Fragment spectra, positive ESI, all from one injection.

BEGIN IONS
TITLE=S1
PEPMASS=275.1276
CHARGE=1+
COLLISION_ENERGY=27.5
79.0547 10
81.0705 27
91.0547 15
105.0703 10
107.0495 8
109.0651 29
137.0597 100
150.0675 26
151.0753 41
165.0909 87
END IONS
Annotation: The ion is C16H19O4+. Class: Stilbenes.
Fragment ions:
  165.0909: C10H13O2+
  151.0753: C9H11O2+
  150.0675: C9H10O2+•
  137.0597: C8H9O2+
  109.0651: C7H9O+
  107.0495: C7H7O+
  105.0703: C8H9+
  91.0547: C7H7+
  81.0705: C6H9+
  79.0547: C6H7+

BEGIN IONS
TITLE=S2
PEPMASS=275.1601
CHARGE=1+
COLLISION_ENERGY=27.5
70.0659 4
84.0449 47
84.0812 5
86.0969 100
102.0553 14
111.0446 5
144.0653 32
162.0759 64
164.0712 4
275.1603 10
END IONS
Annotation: C12H23N2O5+; most likely C12H22N2O5 as [M+H]+. No structure assigned.
Ranked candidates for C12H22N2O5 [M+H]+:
  COC(=O)C(CCC(=O)O)NC(=O)C(N)CC(C)C (in silico) (0.11)
  not listed (0.89)
Fragment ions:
  275.1603: C12H23N2O5+ precursor
  164.0712: C9H10NO2+
  162.0759: C6H12NO4+
  144.0653: C6H10NO3+
  111.0446: C6H7O2+
  102.0553: C4H8NO2+
  86.0969: C5H12N+
  84.0812: C5H10N+
  84.0449: C4H6NO+
  70.0659: C4H8N+

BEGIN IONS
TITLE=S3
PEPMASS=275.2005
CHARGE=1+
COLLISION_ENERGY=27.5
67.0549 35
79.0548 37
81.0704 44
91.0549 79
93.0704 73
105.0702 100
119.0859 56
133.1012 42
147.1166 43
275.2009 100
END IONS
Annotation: The ion is C18H27O2+.
Fragment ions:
  275.2009: C18H27O2+ precursor
  147.1166: C11H15+
  133.1012: C10H13+
  119.0859: C9H11+
  105.0702: C8H9+
  93.0704: C7H9+
  91.0549: C7H7+
  81.0704: C6H9+
  79.0548: C6H7+
  67.0549: C5H7+

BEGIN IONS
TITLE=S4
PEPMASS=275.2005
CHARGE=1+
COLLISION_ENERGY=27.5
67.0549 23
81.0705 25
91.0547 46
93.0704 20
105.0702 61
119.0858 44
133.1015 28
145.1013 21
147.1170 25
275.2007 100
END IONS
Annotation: The ion is C18H27O2+.
Fragment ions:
  275.2007: C18H27O2+ precursor
  147.1170: C11H15+
  145.1013: C11H13+
  133.1015: C10H13+
  119.0858: C9H11+
  105.0702: C8H9+
  93.0704: C7H9+
  91.0547: C7H7+
  81.0705: C6H9+
  67.0549: C5H7+

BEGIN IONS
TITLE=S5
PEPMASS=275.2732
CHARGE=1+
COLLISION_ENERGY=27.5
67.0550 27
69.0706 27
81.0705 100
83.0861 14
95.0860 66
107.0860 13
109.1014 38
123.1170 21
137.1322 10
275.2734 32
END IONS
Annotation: The ion is C20H35+.
Ranked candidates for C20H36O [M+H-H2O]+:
  icosa-9,11,14-trien-8-ol, CCCCCC=CCC=CC=CC(O)CCCCCCC (0.06)
  6R,7S-Epoxy-3Z,9Z-eicosadiene, CCC=CCC1OC1CC=CCCCCCCCCCC (0.04)
  not listed (0.90)
Fragment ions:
  275.2734: C20H35+ precursor
  137.1322: C10H17+
  123.1170: C9H15+
  109.1014: C8H13+
  107.0860: C8H11+
  95.0860: C7H11+
  83.0861: C6H11+
  81.0705: C6H9+
  69.0706: C5H9+
  67.0550: C5H7+

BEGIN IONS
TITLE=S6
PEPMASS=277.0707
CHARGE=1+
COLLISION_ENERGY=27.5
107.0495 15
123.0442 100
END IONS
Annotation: The ion is C14H13O6+.
Ranked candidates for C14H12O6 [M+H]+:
  O=C(O)c1cc(CCc2ccc(O)c(O)c2)cc(=O)o1 (0.29)
  2-(3,4-dihydroxyphenyl)-1-(2,4,6-trihydroxyphenyl)ethanone, O=C(Cc1ccc(O)c(O)c1)c1c(O)cc(O)cc1O (0.04)
  2-(3,4-dihydroxyphenyl)-1-(2,3,4-trihydroxyphenyl)ethanone, O=C(Cc1ccc(O)c(O)c1)c1ccc(O)c(O)c1O (0.04)
  not listed (0.63)
Fragment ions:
  123.0442: C7H7O2+
  107.0495: C7H7O+

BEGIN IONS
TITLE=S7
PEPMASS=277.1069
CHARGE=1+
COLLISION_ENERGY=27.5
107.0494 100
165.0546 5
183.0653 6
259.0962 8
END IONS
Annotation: C15H17O5+; most likely C15H16O5 as [M+H]+. No structure assigned.
Ranked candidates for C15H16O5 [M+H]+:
  COc1cc(O)c(Cc2ccccc2O)c(OC)c1O (in silico) (0.07)
  COc1cc(Cc2ccccc2O)c(O)c(OC)c1O (in silico) (0.03)
  not listed (0.90)
Fragment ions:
  259.0962: C15H15O4+ loss of H2O
  183.0653: C9H11O4+ loss of C6H6O
  165.0546: C9H9O3+
  107.0494: C7H7O+

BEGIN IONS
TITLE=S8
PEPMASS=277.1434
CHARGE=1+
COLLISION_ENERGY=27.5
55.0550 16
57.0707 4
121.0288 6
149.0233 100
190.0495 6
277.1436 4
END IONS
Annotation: The ion is C16H21O4+.
Fragment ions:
  277.1436: C16H21O4+ precursor
  149.0233: C8H5O3+
  121.0288: C7H5O2+
  57.0707: C4H9+
  55.0550: C4H7+

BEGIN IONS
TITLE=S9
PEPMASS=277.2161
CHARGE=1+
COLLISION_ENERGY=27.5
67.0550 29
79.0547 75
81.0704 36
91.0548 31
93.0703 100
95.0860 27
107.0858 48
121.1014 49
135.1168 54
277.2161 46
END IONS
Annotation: C18H30O3, seen as [M+H-H2O]+: FA 18:3;O.
Fragment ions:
  277.2161: C18H29O2+ precursor
  135.1168: C10H15+
  121.1014: C9H13+
  107.0858: C8H11+
  95.0860: C7H11+
  93.0703: C7H9+
  91.0548: C7H7+
  81.0704: C6H9+
  79.0547: C6H7+
  67.0550: C5H7+

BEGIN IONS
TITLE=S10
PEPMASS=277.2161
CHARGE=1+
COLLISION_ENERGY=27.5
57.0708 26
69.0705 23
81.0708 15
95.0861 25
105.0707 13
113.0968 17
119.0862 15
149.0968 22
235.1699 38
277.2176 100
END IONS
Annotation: The ion is C18H29O2+.
Fragment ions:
  277.2176: C18H29O2+ precursor
  235.1699: C15H23O2+ loss of C3H6
  149.0968: C10H13O+
  119.0862: C9H11+
  113.0968: C7H13O+
  105.0707: C8H9+
  95.0861: C7H11+
  81.0708: C6H9+
  69.0705: C5H9+
  57.0708: C4H9+

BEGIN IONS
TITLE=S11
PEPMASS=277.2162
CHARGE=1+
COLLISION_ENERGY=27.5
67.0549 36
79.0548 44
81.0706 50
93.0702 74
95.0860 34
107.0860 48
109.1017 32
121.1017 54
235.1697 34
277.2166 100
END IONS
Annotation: The ion is C18H29O2+. Class: Fatty Acyls.
Fragment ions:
  277.2166: C18H29O2+ precursor
  235.1697: C15H23O2+ loss of C3H6
  121.1017: C9H13+
  109.1017: C8H13+
  107.0860: C8H11+
  95.0860: C7H11+
  93.0702: C7H9+
  81.0706: C6H9+
  79.0548: C6H7+
  67.0549: C5H7+

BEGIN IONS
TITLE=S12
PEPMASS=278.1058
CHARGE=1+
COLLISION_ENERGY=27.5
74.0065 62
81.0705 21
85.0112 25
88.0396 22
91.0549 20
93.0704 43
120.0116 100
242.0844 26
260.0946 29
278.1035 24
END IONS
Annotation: Ion formula probably C11H20NO5S+.
Fragment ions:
  278.1035: C11H20NO5S+ precursor
  242.0844: C11H16NO3S+ loss of 2 H2O
  120.0116: C3H6NO2S+
  93.0704: C7H9+
  91.0549: C7H7+
  88.0396: C3H6NO2+
  85.0112: C4H5S+
  81.0705: C6H9+
  74.0065: C2H4NS+

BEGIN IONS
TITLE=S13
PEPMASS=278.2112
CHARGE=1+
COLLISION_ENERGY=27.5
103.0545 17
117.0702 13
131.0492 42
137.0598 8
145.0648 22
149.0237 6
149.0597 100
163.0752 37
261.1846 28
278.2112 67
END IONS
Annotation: The ion is C17H28NO2+.
Fragment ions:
  278.2112: C17H28NO2+ precursor
  261.1846: C17H25O2+ loss of NH3
  163.0752: C10H11O2+
  149.0597: C9H9O2+
  145.0648: C10H9O+
  137.0598: C8H9O2+
  131.0492: C9H7O+
  117.0702: C9H9+
  103.0545: C8H7+

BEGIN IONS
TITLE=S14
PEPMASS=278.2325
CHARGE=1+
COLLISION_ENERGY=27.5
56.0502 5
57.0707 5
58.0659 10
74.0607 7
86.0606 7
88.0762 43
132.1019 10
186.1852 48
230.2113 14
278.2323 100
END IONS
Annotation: C14H32NO4+; most likely C14H31NO4 as [M+H]+. No structure assigned. Class: Organonitrogen compounds.
Ranked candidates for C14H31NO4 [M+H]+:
  CCCCCCCC[N+]([O-])(CCO)CCOCCO (in silico) (0.18)
  3-[2,3-dihydroxypropyl(octyl)amino]propane-1,2-diol, CCCCCCCCN(CC(O)CO)CC(O)CO (0.04)
  not listed (0.78)
Fragment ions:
  278.2323: C14H32NO4+ precursor
  230.2113: C13H28NO2+ loss of CH4O2
  186.1852: C11H24NO+ loss of C3H8O3
  132.1019: C6H14NO2+
  88.0762: C4H10NO+
  86.0606: C4H8NO+
  74.0607: C3H8NO+
  58.0659: C3H8N+
  57.0707: C4H9+
  56.0502: C3H6N+

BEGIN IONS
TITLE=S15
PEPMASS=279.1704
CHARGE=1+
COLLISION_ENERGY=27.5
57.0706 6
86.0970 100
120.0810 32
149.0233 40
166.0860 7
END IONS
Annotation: C15H23N2O3+; most likely C15H22N2O3 as [M+H]+. No structure assigned.
Ranked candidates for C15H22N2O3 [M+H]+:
  H-Ile-Phe, CCC(C)C(N)C(=O)NC(Cc1ccccc1)C(=O)O (0.17)
  H-Leu-Phe-OH, CC(C)CC(N)C(=O)NC(Cc1ccccc1)C(=O)O (0.06)
  not listed (0.77)
Fragment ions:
  166.0860: C9H12NO2+
  149.0233: C8H5O3+
  120.0810: C8H10N+
  86.0970: C5H12N+
  57.0706: C4H9+

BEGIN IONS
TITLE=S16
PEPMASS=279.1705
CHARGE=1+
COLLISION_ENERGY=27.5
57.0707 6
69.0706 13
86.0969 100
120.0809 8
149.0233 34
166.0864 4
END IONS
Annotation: C15H23N2O3+; most likely C15H22N2O3 as [M+H]+. No structure assigned.
Ranked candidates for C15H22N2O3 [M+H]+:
  H-Ile-Phe, CCC(C)C(N)C(=O)NC(Cc1ccccc1)C(=O)O (0.17)
  H-Leu-Phe-OH, CC(C)CC(N)C(=O)NC(Cc1ccccc1)C(=O)O (0.06)
  not listed (0.77)
Fragment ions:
  166.0864: C9H12NO2+
  149.0233: C8H5O3+
  120.0809: C8H10N+
  86.0969: C5H12N+
  69.0706: C5H9+
  57.0707: C4H9+

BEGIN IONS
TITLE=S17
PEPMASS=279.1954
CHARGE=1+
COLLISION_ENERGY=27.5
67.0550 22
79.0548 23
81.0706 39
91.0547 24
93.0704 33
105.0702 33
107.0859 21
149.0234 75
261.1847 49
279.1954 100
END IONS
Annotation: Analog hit: 8-[3-oxo-2-[(E)-pent-2-enyl]cyclopenten-1-yl]octanoic acid | CCC=CCC1=C(CCCCCCCC(=O)O)CCC1=O | [M+H]+ | delta -14.0157 | -CH2. Likely C17H26O3, observed as [M+H]+. Suggests one CH2 fewer (demethylated form or lower homolog). The scaffold is a hypothesis.
Fragment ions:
  279.1954: C17H27O3+ precursor
  261.1847: C17H25O2+ loss of H2O
  107.0859: C8H11+
  105.0702: C8H9+
  93.0704: C7H9+
  91.0547: C7H7+
  81.0706: C6H9+
  79.0548: C6H7+
  67.0550: C5H7+

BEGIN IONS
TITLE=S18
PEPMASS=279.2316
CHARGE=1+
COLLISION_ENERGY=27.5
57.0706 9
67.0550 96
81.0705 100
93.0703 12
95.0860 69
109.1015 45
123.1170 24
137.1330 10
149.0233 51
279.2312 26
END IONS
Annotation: The ion is C18H31O2+.
Fragment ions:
  279.2312: C18H31O2+ precursor
  137.1330: C10H17+
  123.1170: C9H15+
  109.1015: C8H13+
  95.0860: C7H11+
  93.0703: C7H9+
  81.0705: C6H9+
  67.0550: C5H7+
  57.0706: C4H9+

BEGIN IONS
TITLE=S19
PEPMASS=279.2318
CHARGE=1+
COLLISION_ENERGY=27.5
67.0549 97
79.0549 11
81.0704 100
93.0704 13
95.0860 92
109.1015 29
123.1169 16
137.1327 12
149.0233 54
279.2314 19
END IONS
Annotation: The ion is C18H31O2+.
Fragment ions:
  279.2314: C18H31O2+ precursor
  137.1327: C10H17+
  123.1169: C9H15+
  109.1015: C8H13+
  95.0860: C7H11+
  93.0704: C7H9+
  81.0704: C6H9+
  79.0549: C6H7+
  67.0549: C5H7+

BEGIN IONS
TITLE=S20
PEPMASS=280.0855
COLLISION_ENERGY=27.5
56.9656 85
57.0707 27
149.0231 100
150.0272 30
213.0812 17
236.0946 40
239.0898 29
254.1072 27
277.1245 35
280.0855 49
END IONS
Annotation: Not annotated.

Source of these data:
Source given for the study: Marchantia polymorpha
Acquired on: Q Exactive
Project: Reference metabolome of Marchantia polymorpha, several tissues, redundant spectra removed
